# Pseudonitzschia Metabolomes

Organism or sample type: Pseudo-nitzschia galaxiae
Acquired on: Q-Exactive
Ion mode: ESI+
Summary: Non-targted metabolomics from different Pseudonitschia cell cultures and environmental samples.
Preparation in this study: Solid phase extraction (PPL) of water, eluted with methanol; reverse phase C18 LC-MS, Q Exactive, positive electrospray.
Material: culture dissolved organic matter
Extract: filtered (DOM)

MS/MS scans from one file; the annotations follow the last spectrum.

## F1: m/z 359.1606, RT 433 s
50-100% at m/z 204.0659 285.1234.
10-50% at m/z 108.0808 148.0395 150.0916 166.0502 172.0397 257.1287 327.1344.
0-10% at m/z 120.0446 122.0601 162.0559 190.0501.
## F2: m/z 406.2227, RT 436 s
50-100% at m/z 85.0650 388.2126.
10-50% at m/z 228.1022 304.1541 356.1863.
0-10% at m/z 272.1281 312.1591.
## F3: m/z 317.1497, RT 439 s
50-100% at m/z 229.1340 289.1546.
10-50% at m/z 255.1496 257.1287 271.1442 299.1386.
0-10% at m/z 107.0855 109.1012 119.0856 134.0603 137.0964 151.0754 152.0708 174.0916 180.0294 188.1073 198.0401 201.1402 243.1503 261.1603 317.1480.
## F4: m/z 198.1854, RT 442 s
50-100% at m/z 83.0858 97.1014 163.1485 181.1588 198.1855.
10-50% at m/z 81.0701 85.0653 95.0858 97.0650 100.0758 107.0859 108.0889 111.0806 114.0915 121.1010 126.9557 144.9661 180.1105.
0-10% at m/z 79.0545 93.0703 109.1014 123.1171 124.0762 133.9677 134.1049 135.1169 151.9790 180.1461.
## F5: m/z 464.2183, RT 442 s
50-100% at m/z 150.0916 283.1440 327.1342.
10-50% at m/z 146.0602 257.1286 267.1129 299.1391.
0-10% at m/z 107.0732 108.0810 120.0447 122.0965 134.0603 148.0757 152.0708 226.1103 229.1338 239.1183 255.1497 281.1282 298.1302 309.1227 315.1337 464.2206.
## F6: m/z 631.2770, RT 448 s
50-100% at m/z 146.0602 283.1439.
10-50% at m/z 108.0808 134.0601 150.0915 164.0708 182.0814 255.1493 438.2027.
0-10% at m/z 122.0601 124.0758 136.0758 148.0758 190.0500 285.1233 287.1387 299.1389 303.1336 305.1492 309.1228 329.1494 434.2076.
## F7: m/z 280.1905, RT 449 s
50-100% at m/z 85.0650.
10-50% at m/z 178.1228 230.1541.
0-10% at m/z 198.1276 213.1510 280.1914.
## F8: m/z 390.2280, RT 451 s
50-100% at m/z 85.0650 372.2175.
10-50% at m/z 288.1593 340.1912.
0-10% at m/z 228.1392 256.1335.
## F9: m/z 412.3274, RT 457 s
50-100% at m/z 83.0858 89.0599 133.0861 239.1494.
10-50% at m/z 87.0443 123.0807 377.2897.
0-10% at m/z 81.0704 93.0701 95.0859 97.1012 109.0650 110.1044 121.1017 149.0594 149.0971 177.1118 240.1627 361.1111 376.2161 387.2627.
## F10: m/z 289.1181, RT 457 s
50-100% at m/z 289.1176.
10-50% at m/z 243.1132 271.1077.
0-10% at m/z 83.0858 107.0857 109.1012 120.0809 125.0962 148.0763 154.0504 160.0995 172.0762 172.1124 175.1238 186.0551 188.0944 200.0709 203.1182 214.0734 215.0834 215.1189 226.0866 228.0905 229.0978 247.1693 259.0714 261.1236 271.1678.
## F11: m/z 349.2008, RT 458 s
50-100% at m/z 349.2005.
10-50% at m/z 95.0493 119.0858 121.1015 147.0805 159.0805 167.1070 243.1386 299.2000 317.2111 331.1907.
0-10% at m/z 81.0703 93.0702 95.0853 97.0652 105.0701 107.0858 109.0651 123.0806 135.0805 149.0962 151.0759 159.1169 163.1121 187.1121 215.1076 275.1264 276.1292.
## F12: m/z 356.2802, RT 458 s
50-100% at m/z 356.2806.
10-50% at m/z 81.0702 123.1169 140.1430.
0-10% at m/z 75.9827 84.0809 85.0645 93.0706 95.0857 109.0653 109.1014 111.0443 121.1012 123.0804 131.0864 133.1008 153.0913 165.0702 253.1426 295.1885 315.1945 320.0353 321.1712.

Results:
F1 (359.1606): Ion C19H23N2O5+, likely [M+H]+ of C19H22N2O5; structure open. Estimated probability 0.93.
Fragment ions: 327.1344 C18H19N2O4+ (CH4O lost); 285.1234 C16H17N2O3+ (C3H6O2 lost); 257.1287 C15H17N2O2+; 204.0659 C11H10NO3+; 190.0501 C10H8NO3+; 172.0397 C10H6NO2+; 166.0502 C8H8NO3+; 150.0916 C9H12NO+; 148.0395 C8H6NO2+; 108.0808 C7H10N+
F2 (406.2227): Ion C22H32NO6+, likely [M+H]+ of C22H31NO6; structure open.
Fragment ions: 388.2126 C22H30NO5+ (H2O lost); 356.1863 C21H26NO4+ (CH6O2 lost); 312.1591 C19H22NO3+ (C3H10O3 lost); 304.1541 C17H22NO4+; 272.1281 C16H18NO3+; 228.1022 C14H14NO2+; 85.0650 C5H9O+
F3 (317.1497): Ion C17H21N2O4+, likely [M+H]+ of C17H20N2O4; structure open. Class: Tetrapyrroles and derivatives. Estimated probability 0.86.
Fragment ions: 317.1480 precursor; 299.1386 C17H19N2O3+ (H2O lost); 289.1546 C16H21N2O3+ (CO lost); 271.1442 C16H19N2O2+ (CH2O2 lost); 257.1287 C15H17N2O2+ (C2H4O2 lost); 255.1496 C16H19N2O+ (CH2O3 lost); 243.1503 C15H19N2O+ (C2H2O3 lost); 229.1340 C14H17N2O+ (C3H4O3 lost); 180.0294 C8H6NO4+; 152.0708 C8H10NO2+
Ranked candidates for C17H20N2O4 [M+H]+: CCC1=C(C)C(=O)NC1=Cc1[nH]c(C=O)c(CCC(=O)O)c1C (in silico) 11%; CCC1=C(C)C(=Cc2[nH]c(C=O)c(CCC(=O)O)c2C)NC1=O (in silico) 5%; not listed 84%
F4 (198.1854): Ion formula C12H24NO+; adduct and structure open. Estimated probability 1.00.
Fragment ions: 198.1855 precursor; 181.1588 C12H21O+ (NH3 lost); 163.1485 C12H19+ (H2O + NH3 lost); 135.1169 C10H15+ (C2H9NO lost); 123.1171 C9H15+ (C3H9NO lost); 121.1010 C9H13+ (C3H11NO lost); 114.0915 C6H12NO+ (C6H12 lost); 111.0806 C7H11O+ (C5H13N lost); 109.1014 C8H13+ (C4H11NO lost); 107.0859 C8H11+ (C4H13NO lost); 100.0758 C5H10NO+ (C7H14 lost); 97.1014 C7H13+; 97.0650 C6H9O+; 95.0858 C7H11+; 93.0703 C7H9+; 85.0653 C5H9O+; 83.0858 C6H11+; 81.0701 C6H9+; 79.0545 C6H7+
F5 (464.2183): Ion formula C26H30N3O5+; adduct and structure open. Class: Tetrapyrroles and derivatives. Estimated probability 0.98.
Fragment ions: 464.2206 precursor; 327.1342 C18H19N2O4+; 315.1337 C17H19N2O4+; 309.1227 C18H17N2O3+; 299.1391 C17H19N2O3+; 283.1440 C17H19N2O2+; 281.1282 C17H17N2O2+; 267.1129 C16H15N2O2+; 257.1286 C15H17N2O2+; 255.1497 C16H19N2O+; 239.1183 C15H15N2O+; 229.1338 C14H17N2O+; 150.0916 C9H12NO+; 148.0757 C9H10NO+; 146.0602 C9H8NO+; 122.0965 C8H12N+; 120.0447 C7H6NO+; 108.0810 C7H10N+
F6 (631.2770): Ion C34H39N4O8+, likely [M+H]+ of C34H38N4O8; structure open. Class: Tetrapyrroles and derivatives. Estimated probability 0.99.
Fragment ions: 438.2027 C24H28N3O5+; 283.1439 C17H19N2O2+; 255.1493 C16H19N2O+; 182.0814 C9H12NO3+; 164.0708 C9H10NO2+; 150.0915 C9H12NO+; 146.0602 C9H8NO+; 136.0758 C8H10NO+; 134.0601 C8H8NO+; 122.0601 C7H8NO+; 108.0808 C7H10N+
Ranked candidates for C34H38N4O8 [M+H]+: Brassica napus non-fluorescent chlorophyll catabolite 3, C=CC1=C(C)C(Cc2[nH]c(C3c4[nH]c(Cc5[nH]c(C=O)c(C)c5CCO)c(C)c4C(=O)C3C(=O)O)c(CCC(=O)O)c2C)NC1=O 13%; CCc1c(Cc2[nH]c3c(c2C)C(=O)C(C(=O)O)C3c2[nH]c(CC3NC(=O)C(C4CO4)=C3C)c(C)c2CCC(=O)O)[nH]c(C=O)c1C (in silico) 11%; not listed 76%
F7 (280.1905): Ion formula C16H26NO3+; adduct and structure open.
Fragment ions: 280.1914 precursor; 230.1541 C15H20NO+ (CH6O2 lost); 198.1276 C14H16N+ (C2H10O3 lost); 178.1228 C11H16NO+; 85.0650 C5H9O+
F8 (390.2280): Ion formula C22H32NO5+; adduct and structure open.
Fragment ions: 372.2175 C22H30NO4+ (H2O lost); 340.1912 C21H26NO3+ (CH6O2 lost); 288.1593 C17H22NO3+; 256.1335 C16H18NO2+; 85.0650 C5H9O+
F9 (412.3274): Ion C20H46NO7+, likely [M+NH4]+ of C20H42O7; structure open. Class: Organooxygen compounds. Estimated probability 0.97.
Fragment ions: 377.2897 C20H41O6+ (H2O + NH3 lost); 239.1494 C10H23O6+; 177.1118 C8H17O4+; 149.0971 C10H13O+; 149.0594 C9H9O2+; 133.0861 C6H13O3+; 123.0807 C8H11O+; 121.1017 C9H13+; 109.0650 C7H9O+; 97.1012 C7H13+; 95.0859 C7H11+; 93.0701 C7H9+; 89.0599 C4H9O2+; 87.0443 C4H7O2+; 83.0858 C6H11+; 81.0704 C6H9+
Ranked candidates for C20H42O7 [M+NH4]+: OCCCCCCCCCCOCCOCCOCCOCCOCCO (in silico) 9%; CCCCCCCCC(O)COCCOCCOCCOCCOCCO 7%; not listed 84%
F10 (289.1181): Ion C15H17N2O4+, likely [M+H]+ of C15H16N2O4; structure open.
Fragment ions: 289.1176 precursor; 271.1077 C15H15N2O3+ (H2O lost); 261.1236 C14H17N2O3+ (CO lost); 259.0714 C13H11N2O4+ (C2H6 lost); 243.1132 C14H15N2O2+ (CH2O2 lost); 229.0978 C13H13N2O2+ (C2H4O2 lost); 226.0866 C14H12NO2+ (CH5NO2 lost); 215.1189 C13H15N2O+ (C2H2O3 lost); 214.0734 C12H10N2O2+•; 203.1182 C12H15N2O+ (C3H2O3 lost); 200.0709 C12H10NO2+ (C3H7NO2 lost); 188.0944 C11H12N2O+•; 186.0551 C11H8NO2+; 175.1238 C11H15N2+; 172.0762 C11H10NO+; 154.0504 C7H8NO3+; 148.0763 C9H10NO+; 125.0962 C8H13O+; 120.0809 C8H10N+; 109.1012 C8H13+; 107.0857 C8H11+
F11 (349.2008): Ion formula C20H29O5+; adduct and structure open. Estimated probability 1.00.
Fragment ions: 349.2005 precursor; 331.1907 C20H27O4+ (H2O lost); 243.1386 C16H19O2+; 215.1076 C14H15O2+; 187.1121 C13H15O+; 167.1070 C10H15O2+; 163.1121 C11H15O+; 159.1169 C12H15+; 159.0805 C11H11O+; 151.0759 C9H11O2+; 149.0962 C10H13O+; 147.0805 C10H11O+; 135.0805 C9H11O+; 123.0806 C8H11O+; 121.1015 C9H13+; 119.0858 C9H11+; 109.0651 C7H9O+; 107.0858 C8H11+; 105.0701 C8H9+; 97.0652 C6H9O+; 95.0853 C7H11+; 95.0493 C6H7O+; 93.0702 C7H9+; 81.0703 C6H9+
F12 (356.2802): Ion C20H38NO4+, likely [M+H]+ of C20H37NO4; structure open. Estimated probability 0.93.
Fragment ions: 356.2806 precursor; 153.0913 C9H13O2+; 140.1430 C9H18N+; 133.1008 C10H13+; 131.0864 C10H11+; 123.1169 C9H15+; 123.0804 C8H11O+; 121.1012 C9H13+; 111.0443 C6H7O2+; 109.1014 C8H13+; 109.0653 C7H9O+; 95.0857 C7H11+; 93.0706 C7H9+; 85.0645 C5H9O+; 84.0809 C5H10N+; 81.0702 C6H9+
Ranked candidates for C20H37NO4 [M+H]+: CC1(C)CC(OC(=O)CCCCCCCCCC(=O)O)CC(C)(C)N1 (in silico) 7%; CN1CCC(OC(=O)CCCCCCCCC(=O)O)C(C)(C)C1(C)C 6%; CC1CCN(OC(=O)CCCCCCCCC(=O)O)C(C)(C)C1(C)C 5%; CON1C(C)(C)CC(OC(=O)CCCCCCCCC=O)CC1(C)C 4%; not listed 78%
